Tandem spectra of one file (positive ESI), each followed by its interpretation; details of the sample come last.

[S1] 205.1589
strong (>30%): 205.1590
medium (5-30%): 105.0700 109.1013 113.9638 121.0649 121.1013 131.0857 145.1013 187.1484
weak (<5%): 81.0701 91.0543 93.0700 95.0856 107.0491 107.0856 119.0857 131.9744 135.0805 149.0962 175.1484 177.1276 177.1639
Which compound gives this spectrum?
The ion is C14H21O+. Eluted at 10.2 min.
Annotated peaks: 205.1590 C14H21O+ precursor | 187.1484 C14H19+ | 177.1639 C13H21+ | 177.1276 C12H17O+ | 175.1484 C13H19+ | 149.0962 C10H13O+ | 145.1013 C11H13+ | 135.0805 C9H11O+ | 131.0857 C10H11+ | 121.1013 C9H13+ | 121.0649 C8H9O+ | 119.0857 C9H11+ | 109.1013 C8H13+ | 107.0856 C8H11+ | 107.0491 C7H7O+ | 105.0700 C8H9+ | 95.0856 C7H11+ | 93.0700 C7H9+ | 91.0543 C7H7+ | 81.0701 C6H9+

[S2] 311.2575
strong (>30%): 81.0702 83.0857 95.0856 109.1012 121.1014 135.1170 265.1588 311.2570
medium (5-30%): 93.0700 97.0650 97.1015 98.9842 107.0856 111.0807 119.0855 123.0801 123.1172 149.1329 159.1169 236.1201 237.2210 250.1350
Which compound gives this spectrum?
The ion is C19H35O3+. Eluted at 10.2 min.
Annotated peaks: 311.2570 C19H35O3+ precursor | 237.2210 C16H29O+ | 159.1169 C12H15+ | 149.1329 C11H17+ | 135.1170 C10H15+ | 123.1172 C9H15+ | 123.0801 C8H11O+ | 121.1014 C9H13+ | 119.0855 C9H11+ | 111.0807 C7H11O+ | 109.1012 C8H13+ | 107.0856 C8H11+ | 97.1015 C7H13+ | 97.0650 C6H9O+ | 95.0856 C7H11+ | 93.0700 C7H9+ | 83.0857 C6H11+ | 81.0702 C6H9+

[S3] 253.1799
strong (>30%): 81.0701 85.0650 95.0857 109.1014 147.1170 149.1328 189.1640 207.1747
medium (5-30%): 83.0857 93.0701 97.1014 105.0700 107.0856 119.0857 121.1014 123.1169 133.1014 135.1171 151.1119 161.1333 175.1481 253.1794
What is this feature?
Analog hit: FA 13:1;O2 | [M+H-H2O]+ | delta +26.0157 | +C2H2. Ion formula C15H25O3+. The link is tentative. Eluted at 10.2 min.
Annotated peaks: 253.1794 C15H25O3+ precursor | 207.1747 C14H23O+ | 189.1640 C14H21+ | 161.1333 C12H17+ | 151.1119 C10H15O+ | 149.1328 C11H17+ | 147.1170 C11H15+ | 135.1171 C10H15+ | 133.1014 C10H13+ | 123.1169 C9H15+ | 121.1014 C9H13+ | 119.0857 C9H11+ | 109.1014 C8H13+ | 107.0856 C8H11+ | 105.0700 C8H9+ | 97.1014 C7H13+ | 95.0857 C7H11+ | 93.0701 C7H9+ | 85.0650 C5H9O+ | 83.0857 C6H11+ | 81.0701 C6H9+

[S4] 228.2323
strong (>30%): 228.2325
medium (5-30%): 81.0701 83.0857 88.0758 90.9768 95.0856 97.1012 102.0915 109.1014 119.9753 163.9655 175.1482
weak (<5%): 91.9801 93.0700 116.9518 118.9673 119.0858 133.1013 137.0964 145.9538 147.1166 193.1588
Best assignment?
C14H30NO+; most likely C14H29NO as [M+H]+. No structure assigned. Eluted at 10.7 min.
Possible structures for C14H29NO [M+H]+ (probability): Tetradecanamide, CCCCCCCCCCCCCC(N)=O 0.17 | NN-Dimethyllauramide, CCCCCCCCCCCC(=O)N(C)C 0.04 | something else 0.79
Annotated peaks: 228.2325 C14H30NO+ precursor | 109.1014 C8H13+ | 102.0915 C5H12NO+ | 97.1012 C7H13+ | 95.0856 C7H11+ | 93.0700 C7H9+ | 88.0758 C4H10NO+ | 83.0857 C6H11+ | 81.0701 C6H9+

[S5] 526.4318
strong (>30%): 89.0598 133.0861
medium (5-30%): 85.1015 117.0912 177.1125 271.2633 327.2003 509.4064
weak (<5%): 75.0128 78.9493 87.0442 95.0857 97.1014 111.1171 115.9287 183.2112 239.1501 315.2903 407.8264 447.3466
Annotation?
C27H60NO8+; most likely C27H56O8 as [M+NH4]+. No structure assigned. Eluted at 11.1 min.
Possible structures for C27H56O8 [M+NH4]+ (probability): CCCCCCCCCCCCCOCCOCCOCCOCCOCCOCCOCCO 0.19 | CCCCCCCCCCCC(C)OCCOCCOCCOCCOCCOCCOCCO (in silico) 0.10 | something else 0.71
Annotated peaks: 509.4064 C27H57O8+ | 327.2003 C14H31O8+ | 271.2633 C17H35O2+ | 117.0912 C6H13O2+ | 85.1015 C6H13+

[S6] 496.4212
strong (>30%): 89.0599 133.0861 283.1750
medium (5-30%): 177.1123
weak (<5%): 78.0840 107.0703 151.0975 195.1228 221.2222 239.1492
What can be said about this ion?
C26H58NO7+; most likely C26H54O7 as [M+NH4]+. No structure assigned. Eluted at 11.2 min.
Possible structures for C26H54O7 [M+NH4]+ (probability): 3,6,9,12,15,18-Hexaoxadotriacontan-1-ol, CCCCCCCCCCCCCCOCCOCCOCCOCCOCCOCCO 0.30 | CCCCCCCCCCCCC(C)OCCOCCOCCOCCOCCOCCO (in silico) 0.07 | something else 0.63
Annotated peaks: 283.1750 C12H27O7+

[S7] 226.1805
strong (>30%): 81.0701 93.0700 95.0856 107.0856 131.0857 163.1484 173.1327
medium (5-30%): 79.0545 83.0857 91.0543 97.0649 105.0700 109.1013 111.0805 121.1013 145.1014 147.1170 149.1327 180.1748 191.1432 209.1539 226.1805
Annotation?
Level 3: related to the [M+H-H2O]+ ion of Brassylic acid, O=C(O)CCCCCCCCCCCC(=O)O, with +HN -O (-0.9840 Da). That gives C13H24NO2+. Probably O replaced by NH (such as acid to amide); the site is not known. The formula is firmer than the structure. Eluted at 11.3 min.
Annotated peaks: 226.1805 C13H24NO2+ precursor | 209.1539 C13H21O2+ | 191.1432 C13H19O+ | 180.1748 C12H22N+ | 173.1327 C13H17+ | 163.1484 C12H19+ | 149.1327 C11H17+ | 147.1170 C11H15+ | 145.1014 C11H13+ | 131.0857 C10H11+ | 121.1013 C9H13+ | 111.0805 C7H11O+ | 109.1013 C8H13+ | 107.0856 C8H11+ | 105.0700 C8H9+ | 97.0649 C6H9O+ | 95.0856 C7H11+ | 93.0700 C7H9+ | 91.0543 C7H7+ | 83.0857 C6H11+ | 81.0701 C6H9+ | 79.0545 C6H7+

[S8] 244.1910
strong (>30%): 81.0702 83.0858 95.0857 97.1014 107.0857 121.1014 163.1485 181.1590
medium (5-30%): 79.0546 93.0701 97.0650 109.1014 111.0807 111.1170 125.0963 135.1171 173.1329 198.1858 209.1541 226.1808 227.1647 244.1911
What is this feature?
The ion is C13H26NO3+. Eluted at 11.4 min.
Annotated peaks: 244.1911 C13H26NO3+ precursor | 227.1647 C13H23O3+ | 226.1808 C13H24NO2+ | 209.1541 C13H21O2+ | 198.1858 C12H24NO+ | 181.1590 C12H21O+ | 173.1329 C13H17+ | 163.1485 C12H19+ | 135.1171 C10H15+ | 125.0963 C8H13O+ | 121.1014 C9H13+ | 111.1170 C8H15+ | 111.0807 C7H11O+ | 109.1014 C8H13+ | 107.0857 C8H11+ | 97.1014 C7H13+ | 97.0650 C6H9O+ | 95.0857 C7H11+ | 93.0701 C7H9+ | 83.0858 C6H11+ | 81.0702 C6H9+ | 79.0546 C6H7+

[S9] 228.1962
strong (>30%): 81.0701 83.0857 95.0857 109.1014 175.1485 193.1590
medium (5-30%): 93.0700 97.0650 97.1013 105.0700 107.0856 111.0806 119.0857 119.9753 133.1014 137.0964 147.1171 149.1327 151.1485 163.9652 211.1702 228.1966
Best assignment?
The ion is C13H26NO2+. Eluted at 11.4 min.
Annotated peaks: 228.1966 C13H26NO2+ precursor | 211.1702 C13H23O2+ | 193.1590 C13H21O+ | 175.1485 C13H19+ | 151.1485 C11H19+ | 149.1327 C11H17+ | 147.1171 C11H15+ | 133.1014 C10H13+ | 119.0857 C9H11+ | 111.0806 C7H11O+ | 109.1014 C8H13+ | 107.0856 C8H11+ | 105.0700 C8H9+ | 97.1013 C7H13+ | 97.0650 C6H9O+ | 95.0857 C7H11+ | 93.0700 C7H9+ | 83.0857 C6H11+ | 81.0701 C6H9+

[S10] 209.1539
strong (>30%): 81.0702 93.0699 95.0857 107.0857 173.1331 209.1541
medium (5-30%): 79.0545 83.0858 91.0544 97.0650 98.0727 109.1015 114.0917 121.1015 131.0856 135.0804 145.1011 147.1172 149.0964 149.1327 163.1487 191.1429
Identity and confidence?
The ion is C13H21O2+. Eluted at 11.4 min.
Annotated peaks: 209.1541 C13H21O2+ precursor | 191.1429 C13H19O+ | 173.1331 C13H17+ | 163.1487 C12H19+ | 149.1327 C11H17+ | 149.0964 C10H13O+ | 147.1172 C11H15+ | 145.1011 C11H13+ | 135.0804 C9H11O+ | 131.0856 C10H11+ | 121.1015 C9H13+ | 109.1015 C8H13+ | 107.0857 C8H11+ | 97.0650 C6H9O+ | 95.0857 C7H11+ | 93.0699 C7H9+ | 91.0544 C7H7+ | 83.0858 C6H11+ | 81.0702 C6H9+ | 79.0545 C6H7+

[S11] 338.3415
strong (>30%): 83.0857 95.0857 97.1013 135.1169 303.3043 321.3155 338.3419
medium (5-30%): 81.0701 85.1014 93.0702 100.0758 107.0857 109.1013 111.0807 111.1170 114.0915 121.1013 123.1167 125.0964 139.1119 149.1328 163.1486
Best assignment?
C22H44NO+; most likely C22H43NO as [M+H]+. No structure assigned. Eluted at 12.4 min.
Annotated peaks: 338.3419 C22H44NO+ precursor | 321.3155 C22H41O+ | 303.3043 C22H39+ | 163.1486 C12H19+ | 149.1328 C11H17+ | 139.1119 C9H15O+ | 135.1169 C10H15+ | 125.0964 C8H13O+ | 123.1167 C9H15+ | 121.1013 C9H13+ | 114.0915 C6H12NO+ | 111.1170 C8H15+ | 111.0807 C7H11O+ | 109.1013 C8H13+ | 107.0857 C8H11+ | 100.0758 C5H10NO+ | 97.1013 C7H13+ | 95.0857 C7H11+ | 93.0702 C7H9+ | 85.1014 C6H13+ | 83.0857 C6H11+ | 81.0701 C6H9+

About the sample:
Species: Pseudo-nitzschia delicatissima
Acquired on: Q-Exactive
Sample: material: culture dissolved organic matter; extract: filtered (DOM)
Study: Pseudonitzschia Metabolomes
Repository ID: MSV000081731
